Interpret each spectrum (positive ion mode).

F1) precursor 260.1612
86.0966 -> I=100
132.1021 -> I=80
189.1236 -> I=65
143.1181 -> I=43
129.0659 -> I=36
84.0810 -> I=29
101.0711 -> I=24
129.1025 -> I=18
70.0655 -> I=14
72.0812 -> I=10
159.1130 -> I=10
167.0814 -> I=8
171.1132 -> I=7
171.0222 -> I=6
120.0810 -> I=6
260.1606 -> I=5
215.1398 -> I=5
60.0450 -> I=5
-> Fragments: 132.1021 C6H14NO2+, 86.0966 C5H12N+. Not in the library, but it fragments like Gly-Ile (CCC(C)C(NC(=O)CN)C(=O)O) offset by +71.0371 = +C3H5NO. Formula C11H21N3O4, [M+H]+. Treat the relationship as a lead only. RT 117 s.

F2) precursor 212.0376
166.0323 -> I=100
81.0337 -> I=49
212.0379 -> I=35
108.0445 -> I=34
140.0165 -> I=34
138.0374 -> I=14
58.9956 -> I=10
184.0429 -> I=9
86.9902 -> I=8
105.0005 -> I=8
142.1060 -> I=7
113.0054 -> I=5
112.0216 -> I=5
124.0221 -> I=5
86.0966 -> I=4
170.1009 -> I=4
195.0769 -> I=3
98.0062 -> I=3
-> Composition C9H10NO3S+; not identified further. Class: Carboxylic acids and derivatives. Estimated probability 0.94. RT 127 s.
Chance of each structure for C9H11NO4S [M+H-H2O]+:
  O=C(O)C1CSC(c2ccc(CO)o2)N1 (in silico): 0.14
  5-(furan-3-yl)-1-oxo-1,4-thiazinane-3-carboxylic acid, O=C(O)C1CS(=O)CC(c2ccoc2)N1: 0.03
  other: 0.83

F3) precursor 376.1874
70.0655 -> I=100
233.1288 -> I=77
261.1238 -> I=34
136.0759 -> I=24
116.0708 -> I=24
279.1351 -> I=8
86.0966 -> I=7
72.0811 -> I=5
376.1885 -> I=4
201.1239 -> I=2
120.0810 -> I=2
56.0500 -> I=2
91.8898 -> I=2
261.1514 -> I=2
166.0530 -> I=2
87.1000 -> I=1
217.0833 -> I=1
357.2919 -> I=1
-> Ion C19H26N3O5+, likely [M+H]+ of C19H25N3O5; structure open. Estimated probability 0.98. RT 139 s.
Chance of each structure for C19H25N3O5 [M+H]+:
  Pro-Tyr-Pro, O=C(NC(Cc1ccc(O)cc1)C(=O)N1CCCC1C(=O)O)C1CCCN1: 0.46
  Tyr-Pro-Pro, NC(Cc1ccc(O)cc1)C(=O)N1CCCC1C(=O)N1CCCC1C(=O)O: 0.06
  other: 0.48

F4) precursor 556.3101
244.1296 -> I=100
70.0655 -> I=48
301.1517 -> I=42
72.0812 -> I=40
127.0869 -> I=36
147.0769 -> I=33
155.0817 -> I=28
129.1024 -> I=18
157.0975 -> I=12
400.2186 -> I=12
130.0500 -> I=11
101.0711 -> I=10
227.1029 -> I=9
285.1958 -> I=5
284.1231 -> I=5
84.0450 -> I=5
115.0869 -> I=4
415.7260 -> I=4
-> Peaks explained: 301.1517 C12H21N4O5+, 244.1296 C10H18N3O4+, 147.0769 C5H11N2O3+, 127.0869 C6H11N2O+, 72.0812 C4H10N+, 70.0655 C4H8N+. Ion C24H42N7O8+, likely [M+H]+ of C24H41N7O8; structure open. Estimated probability 0.94. RT 141 s.

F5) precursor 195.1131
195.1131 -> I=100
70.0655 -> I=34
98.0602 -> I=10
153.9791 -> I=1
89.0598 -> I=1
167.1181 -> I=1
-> Fragment formulas: 98.0602 C5H8NO+, 70.0655 C4H8N+. Ion C10H15N2O2+, likely [M+H]+ of C10H14N2O2; structure open. Estimated probability 0.91. RT 174 s.
Chance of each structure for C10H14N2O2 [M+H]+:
  O=C1C2CCCN2C(=O)C2CCCN12: 0.40
  other: 0.60

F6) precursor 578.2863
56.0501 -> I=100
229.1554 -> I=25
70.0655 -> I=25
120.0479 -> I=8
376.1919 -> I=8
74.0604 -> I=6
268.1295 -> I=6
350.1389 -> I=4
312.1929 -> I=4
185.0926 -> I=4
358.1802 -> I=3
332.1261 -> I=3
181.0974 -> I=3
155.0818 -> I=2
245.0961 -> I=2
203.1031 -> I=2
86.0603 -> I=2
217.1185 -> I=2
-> Peaks explained: 229.1554 C11H21N2O3+, 70.0655 C4H8N+, 56.0501 C3H6N+. Ion C24H44N5O9S+, likely [M+H]+ of C24H43N5O9S; structure open. Estimated probability 0.99. RT 185 s.
Chance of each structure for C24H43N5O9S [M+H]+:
  CC(C)CC(NC(=O)C1CCCN1C(=O)C(CCS(C)=O)NC(=O)C(NC(=O)C(N)C(C)O)C(C)O)C(=O)O (in silico): 0.10
  CCC(C)C(NC(=O)C1CCCN1C(=O)C(CCS(C)=O)NC(=O)C(NC(=O)C(N)C(C)O)C(C)O)C(=O)O (in silico): 0.03
  other: 0.87

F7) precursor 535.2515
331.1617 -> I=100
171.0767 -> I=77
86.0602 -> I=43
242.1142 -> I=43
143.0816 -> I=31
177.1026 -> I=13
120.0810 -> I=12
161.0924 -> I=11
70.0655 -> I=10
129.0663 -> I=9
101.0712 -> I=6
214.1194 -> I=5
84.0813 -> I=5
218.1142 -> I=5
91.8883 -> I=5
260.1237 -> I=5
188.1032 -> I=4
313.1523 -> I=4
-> Main product ions: 331.1617 C13H23N4O6+, 171.0767 C7H11N2O3+, 86.0602 C4H8NO+. Ion C24H35N6O8+, likely [M+H]+ of C24H34N6O8; structure open. Estimated probability 0.98. RT 217 s.
Chance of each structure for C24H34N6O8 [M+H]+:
  CC(NC(=O)C(C)NC(=O)CNC(=O)C1CC(O)CN1C(=O)C(Cc1ccccc1)NC(=O)CN)C(=O)O (in silico): 0.19
  other: 0.81

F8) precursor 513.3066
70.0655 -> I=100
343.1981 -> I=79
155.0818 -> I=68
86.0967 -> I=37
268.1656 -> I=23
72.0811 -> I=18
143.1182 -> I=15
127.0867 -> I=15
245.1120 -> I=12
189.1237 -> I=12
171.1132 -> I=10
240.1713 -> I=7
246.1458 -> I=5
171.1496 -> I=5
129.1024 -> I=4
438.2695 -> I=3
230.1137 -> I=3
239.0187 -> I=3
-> Ion C23H41N6O7+, likely [M+H]+ of C23H40N6O7; structure open. Estimated probability 0.94. RT 218 s.

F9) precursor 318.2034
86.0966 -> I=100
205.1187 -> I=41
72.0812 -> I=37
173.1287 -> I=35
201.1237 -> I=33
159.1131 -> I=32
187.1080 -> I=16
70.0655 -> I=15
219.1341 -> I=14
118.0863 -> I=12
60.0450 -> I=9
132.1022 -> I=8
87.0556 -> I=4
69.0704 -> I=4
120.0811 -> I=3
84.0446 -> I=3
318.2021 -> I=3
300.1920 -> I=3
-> Ion C14H28N3O5+, likely [M+H]+ of C14H27N3O5; structure open. Estimated probability 1.00. RT 218 s.

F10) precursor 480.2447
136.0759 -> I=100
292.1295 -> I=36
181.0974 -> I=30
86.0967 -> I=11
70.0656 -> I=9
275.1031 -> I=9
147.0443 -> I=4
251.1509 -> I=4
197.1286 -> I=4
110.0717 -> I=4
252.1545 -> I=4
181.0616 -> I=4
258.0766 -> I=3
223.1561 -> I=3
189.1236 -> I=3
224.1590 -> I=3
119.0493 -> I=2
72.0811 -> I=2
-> Ion C22H34N5O7+, likely [M+H]+ of C22H33N5O7; structure open. Class: Polypeptides. Estimated probability 0.99. RT 245 s.

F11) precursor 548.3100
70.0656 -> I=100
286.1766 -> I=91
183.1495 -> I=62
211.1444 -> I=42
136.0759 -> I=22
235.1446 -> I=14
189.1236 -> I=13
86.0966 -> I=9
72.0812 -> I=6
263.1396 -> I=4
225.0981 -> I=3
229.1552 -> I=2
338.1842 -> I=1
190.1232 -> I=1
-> Composition C27H42N5O7+; not identified further. Estimated probability 1.00. RT 293 s.

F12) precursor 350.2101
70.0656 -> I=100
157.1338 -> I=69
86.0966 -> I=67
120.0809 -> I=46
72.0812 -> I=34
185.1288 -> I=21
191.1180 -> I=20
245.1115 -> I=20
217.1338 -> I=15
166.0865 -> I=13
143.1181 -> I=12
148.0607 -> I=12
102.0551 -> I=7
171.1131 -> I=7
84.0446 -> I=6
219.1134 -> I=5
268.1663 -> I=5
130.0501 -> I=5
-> Ion C18H28N3O4+, likely [M+H]+ of C18H27N3O4; structure open. Class: Polypeptides. Estimated probability 0.95. RT 319 s.
Chance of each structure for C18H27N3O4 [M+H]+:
  Leu-Ala-Phe, CC(C)CC(N)C(=O)NC(C)C(=O)NC(Cc1ccccc1)C(=O)O: 0.08
  Ala-Ile-Phe, CCC(C)C(NC(=O)C(C)N)C(=O)NC(Cc1ccccc1)C(=O)O: 0.04
  other: 0.88

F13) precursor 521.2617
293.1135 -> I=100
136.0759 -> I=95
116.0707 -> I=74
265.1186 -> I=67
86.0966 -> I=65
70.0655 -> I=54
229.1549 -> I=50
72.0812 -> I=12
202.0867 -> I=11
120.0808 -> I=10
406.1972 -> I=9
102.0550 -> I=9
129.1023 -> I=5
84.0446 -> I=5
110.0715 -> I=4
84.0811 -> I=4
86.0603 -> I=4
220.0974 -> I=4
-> Assigned ions: 293.1135 C14H17N2O5+, 265.1186 C13H17N2O4+, 136.0759 C8H10NO+, 116.0707 C5H10NO2+. Ion C25H37N4O8+, likely [M+H]+ of C25H36N4O8; structure open. Estimated probability 1.00. RT 325 s.
Chance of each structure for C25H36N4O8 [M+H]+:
  CCC(C)C(NC(=O)C(CCC(=O)O)NC(=O)C(N)Cc1ccc(O)cc1)C(=O)N1CCCC1C(=O)O (in silico): 0.08
  CC(C)CC(NC(=O)C(CCC(=O)O)NC(=O)C(N)Cc1ccc(O)cc1)C(=O)N1CCCC1C(=O)O (in silico): 0.07
  other: 0.85

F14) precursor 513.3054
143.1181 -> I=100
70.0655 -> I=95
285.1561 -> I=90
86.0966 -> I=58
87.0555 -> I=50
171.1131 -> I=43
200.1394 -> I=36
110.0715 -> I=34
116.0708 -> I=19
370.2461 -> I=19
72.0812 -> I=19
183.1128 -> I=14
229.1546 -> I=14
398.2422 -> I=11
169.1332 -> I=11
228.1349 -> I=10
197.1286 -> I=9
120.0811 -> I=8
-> Ion C23H41N6O7+, likely [M+H]+ of C23H40N6O7; structure open. Estimated probability 0.97. RT 326 s.

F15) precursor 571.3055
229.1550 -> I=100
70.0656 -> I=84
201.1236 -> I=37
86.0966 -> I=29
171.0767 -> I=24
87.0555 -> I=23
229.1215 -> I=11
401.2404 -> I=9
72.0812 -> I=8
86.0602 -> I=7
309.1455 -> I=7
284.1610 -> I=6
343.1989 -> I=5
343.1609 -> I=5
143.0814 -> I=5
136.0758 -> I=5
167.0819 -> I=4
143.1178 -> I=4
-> Ion C25H43N6O9+, likely [M+H]+ of C25H42N6O9; structure open. Class: Polypeptides. Estimated probability 0.95. RT 336 s.

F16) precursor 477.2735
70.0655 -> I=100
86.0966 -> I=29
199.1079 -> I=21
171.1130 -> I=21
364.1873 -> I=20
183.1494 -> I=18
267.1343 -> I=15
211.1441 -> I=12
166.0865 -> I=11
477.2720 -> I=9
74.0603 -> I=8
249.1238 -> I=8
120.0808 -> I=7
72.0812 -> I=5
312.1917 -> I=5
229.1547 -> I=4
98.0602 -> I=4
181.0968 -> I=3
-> Peaks explained: 86.0966 C5H12N+, 70.0655 C4H8N+. Ion C24H37N4O6+, likely [M+H]+ of C24H36N4O6; structure open. Estimated probability 0.99. RT 338 s.
Chance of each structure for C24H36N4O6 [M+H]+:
  CCC(C)C(N)C(=O)N1CCCC1C(=O)NC(C(=O)NC(Cc1ccccc1)C(=O)O)C(C)O (in silico): 0.21
  other: 0.79

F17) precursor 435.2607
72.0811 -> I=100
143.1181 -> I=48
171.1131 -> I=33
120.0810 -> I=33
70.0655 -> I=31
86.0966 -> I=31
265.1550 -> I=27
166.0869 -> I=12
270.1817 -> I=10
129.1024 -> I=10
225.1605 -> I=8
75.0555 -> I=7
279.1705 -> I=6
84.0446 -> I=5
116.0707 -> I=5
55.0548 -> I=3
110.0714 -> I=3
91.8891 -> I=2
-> Ion C22H35N4O5+, likely [M+H]+ of C22H34N4O5; structure open. Estimated probability 0.98. RT 360 s.

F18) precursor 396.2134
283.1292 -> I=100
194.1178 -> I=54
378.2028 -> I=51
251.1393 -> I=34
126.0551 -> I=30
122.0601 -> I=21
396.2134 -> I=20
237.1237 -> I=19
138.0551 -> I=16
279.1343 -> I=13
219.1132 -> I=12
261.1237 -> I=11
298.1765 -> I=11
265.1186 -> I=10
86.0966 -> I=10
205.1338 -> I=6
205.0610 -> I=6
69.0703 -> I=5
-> Main product ions: 378.2028 C19H28N3O5+, 283.1292 C13H19N2O5+, 194.1178 C11H16NO2+. Ion C19H30N3O6+, likely [M+H]+ of C19H29N3O6; structure open. Estimated probability 0.75. RT 387 s.

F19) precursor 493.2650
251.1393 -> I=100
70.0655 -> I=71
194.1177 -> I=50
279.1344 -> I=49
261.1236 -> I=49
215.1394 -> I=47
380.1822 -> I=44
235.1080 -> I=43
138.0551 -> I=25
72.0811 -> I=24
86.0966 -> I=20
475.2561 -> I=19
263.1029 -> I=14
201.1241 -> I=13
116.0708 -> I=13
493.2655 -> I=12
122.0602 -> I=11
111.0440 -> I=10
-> Ion C24H37N4O7+, likely [M+H]+ of C24H36N4O7; structure open. Estimated probability 0.90. RT 389 s.

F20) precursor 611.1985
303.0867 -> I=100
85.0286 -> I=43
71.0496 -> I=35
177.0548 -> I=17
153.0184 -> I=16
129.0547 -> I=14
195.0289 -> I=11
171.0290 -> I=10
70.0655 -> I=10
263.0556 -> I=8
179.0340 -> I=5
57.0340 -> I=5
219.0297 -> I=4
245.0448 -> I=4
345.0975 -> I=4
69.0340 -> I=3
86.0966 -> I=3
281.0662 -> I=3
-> Neohesperidin, COc1ccc(C2CC(=O)c3c(O)cc(OC4OC(CO)C(O)C(O)C4OC4OC(C)C(O)C(O)C4O)cc3O2)cc1O or a close isomer (C28H34O15, [M+H]+). Class: Flavonoids. Estimated probability 0.99. RT 411 s.
Chance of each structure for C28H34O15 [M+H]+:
  Hesperidin, COc1ccc(C2CC(=O)c3c(O)cc(OC4OC(COC5OC(C)C(O)C(O)C5O)C(O)C(O)C4O)cc3O2)cc1O: 0.30
  Neohesperidin, COc1ccc(C2CC(=O)c3c(O)cc(OC4OC(CO)C(O)C(O)C4OC4OC(C)C(O)C(O)C4O)cc3O2)cc1O: 0.18
  Clematin, COc1cc(C2CC(=O)c3c(O)cc(OC4OC(COC5OC(C)C(O)C(O)C5O)C(O)C(O)C4O)cc3O2)ccc1O: 0.04
  other: 0.48

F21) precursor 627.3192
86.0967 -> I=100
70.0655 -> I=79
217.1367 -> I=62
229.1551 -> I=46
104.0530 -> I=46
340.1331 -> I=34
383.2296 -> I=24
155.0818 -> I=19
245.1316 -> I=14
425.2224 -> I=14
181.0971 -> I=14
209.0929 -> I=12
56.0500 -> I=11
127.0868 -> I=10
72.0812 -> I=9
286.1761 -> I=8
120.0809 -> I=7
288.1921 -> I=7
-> Ion C28H47N6O8S+, likely [M+H]+ of C28H46N6O8S; structure open. Class: Polypeptides. Estimated probability 0.97. RT 423 s.
Chance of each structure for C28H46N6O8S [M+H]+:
  CCC(C)C(NC(=O)C(CCSC)NC(=O)C1CCCN1C(=O)C1CCC(=O)N1)C(=O)NCC(=O)NC(C(=O)O)C(C)C (in silico): 0.18
  other: 0.82

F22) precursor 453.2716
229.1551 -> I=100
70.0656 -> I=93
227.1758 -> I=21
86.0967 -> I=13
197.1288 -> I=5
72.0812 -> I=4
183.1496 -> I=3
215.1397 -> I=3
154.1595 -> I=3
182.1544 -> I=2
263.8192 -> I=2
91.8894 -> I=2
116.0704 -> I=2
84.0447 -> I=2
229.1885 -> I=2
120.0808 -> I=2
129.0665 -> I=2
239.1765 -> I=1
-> Fragment formulas: 229.1551 C11H21N2O3+, 227.1758 C12H23N2O2+, 86.0967 C5H12N+, 70.0656 C4H8N+. Composition C22H37N4O6+; not identified further. Estimated probability 1.00. RT 443 s.

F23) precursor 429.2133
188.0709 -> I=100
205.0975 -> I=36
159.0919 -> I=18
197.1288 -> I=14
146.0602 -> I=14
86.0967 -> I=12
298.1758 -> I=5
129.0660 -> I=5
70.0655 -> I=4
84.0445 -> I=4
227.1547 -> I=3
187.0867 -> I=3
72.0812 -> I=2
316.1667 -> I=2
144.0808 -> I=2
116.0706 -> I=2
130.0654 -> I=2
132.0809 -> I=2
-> Assigned ions: 205.0975 C11H13N2O2+, 197.1288 C10H17N2O2+, 188.0709 C11H10NO2+, 159.0919 C10H11N2+. Best ion formula, uncertain: C22H29N4O5+. Estimated probability 0.82. RT 454 s.

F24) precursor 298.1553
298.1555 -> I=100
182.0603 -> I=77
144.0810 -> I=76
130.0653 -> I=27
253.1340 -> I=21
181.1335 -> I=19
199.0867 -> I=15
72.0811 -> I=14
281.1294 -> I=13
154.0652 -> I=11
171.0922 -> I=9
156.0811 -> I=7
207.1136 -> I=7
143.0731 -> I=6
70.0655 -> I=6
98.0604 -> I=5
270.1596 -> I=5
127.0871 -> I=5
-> Fragment formulas: 182.0603 C12H8NO+, 144.0810 C10H10N+. Ion C17H20N3O2+, likely [M+H]+ of C17H19N3O2; structure open. Estimated probability 0.97. RT 517 s.
Chance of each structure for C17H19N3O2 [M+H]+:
  CC(C)C1NC(=O)C2Cc3c([nH]c4ccccc34)CN2C1=O: 0.38
  CCCN1CC(=O)N2Cc3[nH]c4ccccc4c3CC2C1=O: 0.18
  other: 0.44

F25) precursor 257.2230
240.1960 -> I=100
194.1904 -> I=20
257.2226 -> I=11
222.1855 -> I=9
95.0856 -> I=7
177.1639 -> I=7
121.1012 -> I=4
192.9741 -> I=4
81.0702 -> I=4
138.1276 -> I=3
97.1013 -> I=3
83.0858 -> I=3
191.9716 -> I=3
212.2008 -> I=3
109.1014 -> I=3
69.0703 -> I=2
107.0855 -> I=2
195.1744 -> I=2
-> Ion C14H29N2O2+, likely [M+H]+ of C14H28N2O2; structure open. Estimated probability 0.80. RT 521 s.
Chance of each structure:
  tetradecanediamide, NC(=O)CCCCCCCCCCCCC(N)=O as [M+H]+: 0.44
  13-cyanotridecanoic acid, N#CCCCCCCCCCCCCC(=O)O as [M+NH4]+: 0.07
  other: 0.49

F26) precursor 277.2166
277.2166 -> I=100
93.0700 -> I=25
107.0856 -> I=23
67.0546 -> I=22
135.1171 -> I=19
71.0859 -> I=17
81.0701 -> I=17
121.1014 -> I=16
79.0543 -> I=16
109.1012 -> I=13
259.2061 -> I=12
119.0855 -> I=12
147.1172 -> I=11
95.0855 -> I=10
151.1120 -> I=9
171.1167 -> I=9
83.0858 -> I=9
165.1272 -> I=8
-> Main product ions: 135.1171 C10H15+, 107.0856 C8H11+, 93.0700 C7H9+, 67.0546 C5H7+. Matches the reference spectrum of FA 18:4: C18H28O2, ion [M+H]+. RT 550 s.

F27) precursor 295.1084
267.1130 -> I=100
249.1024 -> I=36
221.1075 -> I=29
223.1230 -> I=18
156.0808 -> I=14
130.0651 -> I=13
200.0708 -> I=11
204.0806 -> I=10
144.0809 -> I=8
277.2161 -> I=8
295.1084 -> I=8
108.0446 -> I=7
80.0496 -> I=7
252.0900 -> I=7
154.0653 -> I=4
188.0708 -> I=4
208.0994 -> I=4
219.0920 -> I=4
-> Ion C17H15N2O3+, likely [M+H]+ of C17H14N2O3; structure open. Estimated probability 0.96. RT 586 s.
Chance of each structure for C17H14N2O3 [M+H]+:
  O=Cc1ccc2n1C(Cc1c[nH]c3ccccc13)C(=O)OC2: 0.19
  O=Cc1ccc2n1C(C(=O)O)Cc1c([nH]c3ccccc13)C2 (in silico): 0.04
  other: 0.77

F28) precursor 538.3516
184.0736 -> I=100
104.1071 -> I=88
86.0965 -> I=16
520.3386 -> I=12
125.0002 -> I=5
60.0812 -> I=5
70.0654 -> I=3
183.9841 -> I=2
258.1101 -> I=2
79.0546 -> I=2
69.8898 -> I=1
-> [M+H]+ of LPC 18:1;O, C26H52NO8P. Estimated probability 0.91. RT 638 s.

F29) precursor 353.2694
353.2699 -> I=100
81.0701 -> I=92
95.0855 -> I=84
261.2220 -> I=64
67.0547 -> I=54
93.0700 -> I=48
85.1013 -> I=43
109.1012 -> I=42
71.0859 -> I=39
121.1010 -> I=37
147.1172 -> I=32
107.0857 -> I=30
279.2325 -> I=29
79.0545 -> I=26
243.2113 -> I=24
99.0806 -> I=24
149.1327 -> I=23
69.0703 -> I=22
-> Composition C21H37O4+; not identified further. Estimated probability 1.00. RT 642 s.

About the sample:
Source given for the study: 818|Bacteroides thetaiotaomicron
Mass spectrometer: Q Exactive
Sample metadata: extract: C18 SPE, methanol-water (1:1); medium: PSB; method: C18 reverse phase, positive mode, Q Exactive; treatment: Mayonnaise extract; time: 0 h
Project: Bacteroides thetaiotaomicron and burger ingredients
